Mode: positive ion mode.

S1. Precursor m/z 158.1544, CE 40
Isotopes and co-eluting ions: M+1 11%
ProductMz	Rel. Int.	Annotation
158.154	100	C9H20NO+ precursor
102.092	27	C5H12NO+
112.076	18
58.065	8	C3H8N+
57.070	8	C4H9+
95.086	4	C7H11+
116.962	4
75.936	3
84.081	3	C5H10N+
134.973	3
-> Composition C9H20NO+; not identified further. It comes off at 1514 s.

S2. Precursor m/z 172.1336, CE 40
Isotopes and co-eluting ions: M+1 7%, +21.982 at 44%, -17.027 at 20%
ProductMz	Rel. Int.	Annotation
109.101	100	C8H13+
67.054	67	C5H7+
126.111	37
155.107	17	C9H15O2+
126.092	13
55.055	11	C4H7+
81.070	11	C6H9+
83.086	10	C6H11+
119.086	9	C9H11+
95.086	9	C7H11+
-> Composition C9H18NO2+; not identified further. It comes off at 1515 s.

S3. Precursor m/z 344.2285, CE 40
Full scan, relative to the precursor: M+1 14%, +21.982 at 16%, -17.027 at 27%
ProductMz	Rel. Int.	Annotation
89.060	100	C4H9O2+
327.202	70	C14H31O8+
133.087	59	C6H13O3+
338.914	37
320.902	32
172.076	28
177.113	20	C8H17O4+
121.970	15
184.095	13
209.947	12
-> [M+NH4]+ of C14H30O8: heptaethylene glycol, OCCOCCOCCOCCOCCOCCOCCO, or an isomer much like it. Likely class: Organooxygen compounds. It comes off at 1515 s.
Structure candidates for C14H30O8 [M+NH4]+, most likely first: heptaethylene glycol, OCCOCCOCCOCCOCCOCCOCCO: 0.45 | none of these: 0.55

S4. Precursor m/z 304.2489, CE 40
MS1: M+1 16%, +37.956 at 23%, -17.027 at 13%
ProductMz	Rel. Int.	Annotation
111.117	100	C8H15+
69.070	67	C5H9+
91.054	33	C7H7+
199.170	31	C12H23O2+
212.238	10	C14H30N+
55.055	5	C4H7+
231.064	5
167.142	4
117.848	4
-> Composition C16H34NO4+; not identified further. It comes off at 1516 s.

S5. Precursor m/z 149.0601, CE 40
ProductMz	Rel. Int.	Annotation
121.029	100	C7H5O2+
65.039	46	C5H5+
121.040	39
93.034	22	C6H5O+
111.044	11	C6H7O2+
105.034	9	C7H5O+
149.061	7	C9H9O2+ precursor
109.969	4
-> Composition C9H9O2+; not identified further. It comes off at 1516 s.
Structure candidates for C9H10O3 [M+H-H2O]+, most likely first: Ethyl salicylate, CCOC(=O)c1ccccc1O: 0.11 | 2-Ethoxybenzoic acid, CCOc1ccccc1C(=O)O: 0.03 | none of these: 0.86

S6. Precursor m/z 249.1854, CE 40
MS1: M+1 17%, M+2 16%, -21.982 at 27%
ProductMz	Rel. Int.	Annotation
161.096	100	C11H13O+
249.185	25	C16H25O2+ precursor
118.078	18	C9H10+•
150.068	17	C9H10O2+•
133.065	12	C9H9O+
176.120	12	C12H16O+•
59.049	6	C3H7O+
133.102	5	C10H13+
117.070	5	C9H9+
160.125	4
-> Composition C16H25O2+; not identified further. It comes off at 1516 s.

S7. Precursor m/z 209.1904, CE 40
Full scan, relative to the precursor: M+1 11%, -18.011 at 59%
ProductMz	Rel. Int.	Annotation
209.190	100	C14H25O+ precursor
95.086	29	C7H11+
153.128	27	C10H17O+
125.096	27	C8H13O+
135.117	17	C10H15+
121.101	16	C9H13+
109.101	16	C8H13+
107.086	16	C8H11+
81.070	15	C6H9+
93.070	12	C7H9+
-> Composition C14H25O+; not identified further. It comes off at 1516 s.

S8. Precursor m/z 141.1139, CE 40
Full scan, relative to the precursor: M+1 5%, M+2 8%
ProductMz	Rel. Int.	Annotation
141.114	100	C6H13N4+ precursor
112.087	80	C5H10N3+
85.076	44	C4H9N2+
98.072	21	C4H8N3+
58.066	8	C3H8N+
71.060	7	C3H7N2+
-> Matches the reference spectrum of Methenamine. Formula C6H12N4, ion [M+H]+, structure N12CN3CN(C1)CN(C2)C3. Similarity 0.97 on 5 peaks. It comes off at 1516 s.

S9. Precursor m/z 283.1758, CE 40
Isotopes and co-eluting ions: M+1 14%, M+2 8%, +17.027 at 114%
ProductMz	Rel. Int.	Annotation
89.060	100	C4H9O2+
133.086	48	C6H13O3+
193.134	33
177.112	11	C8H17O4+
95.086	9	C7H11+
195.123	7	C8H19O5+
57.070	6	C4H9+
81.070	5	C6H9+
109.101	5	C8H13+
155.045	5
-> Composition C12H27O7+; not identified further. It comes off at 1517 s.

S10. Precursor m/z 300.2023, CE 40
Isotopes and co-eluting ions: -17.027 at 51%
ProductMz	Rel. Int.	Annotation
89.060	100	C4H9O2+
283.175	81	C12H27O7+
133.086	46	C6H13O3+
152.107	33	C9H14NO+
177.113	21
272.149	18
143.070	13	C7H11O3+
124.076	10
198.115	9
124.112	8
-> Composition C12H30NO7+; not identified further. Likely class: Organooxygen compounds. It comes off at 1517 s.

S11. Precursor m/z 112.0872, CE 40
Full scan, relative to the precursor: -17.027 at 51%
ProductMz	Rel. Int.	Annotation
95.061	100	C5H7N2+
112.087	73	C5H10N3+ precursor
70.066	61	C4H8N+
84.081	61
109.880	49
-> Composition C5H10N3+; not identified further. May be an in-source fragment. It comes off at 1517 s.

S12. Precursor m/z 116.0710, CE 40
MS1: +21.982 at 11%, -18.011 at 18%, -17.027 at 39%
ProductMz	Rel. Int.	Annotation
116.071	100	C5H10NO2+ precursor
70.066	66	C4H8N+
72.081	44	C4H10N+
74.938	39
98.060	33	C5H8NO+
85.029	32	C4H5O2+
74.928	30
-> Composition C5H10NO2+; not identified further. It comes off at 1518 s.

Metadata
Mass spectrometer: Thermo Q Exactive HF-X Orbitrap
Run type: pooled QC
Method: positive ion data-dependent MS/MS
This injection: chromatography: HILIC; SeQuant ZIC- pHILIC (150 x 2.1mm,5um); material: Blood (serum)
Data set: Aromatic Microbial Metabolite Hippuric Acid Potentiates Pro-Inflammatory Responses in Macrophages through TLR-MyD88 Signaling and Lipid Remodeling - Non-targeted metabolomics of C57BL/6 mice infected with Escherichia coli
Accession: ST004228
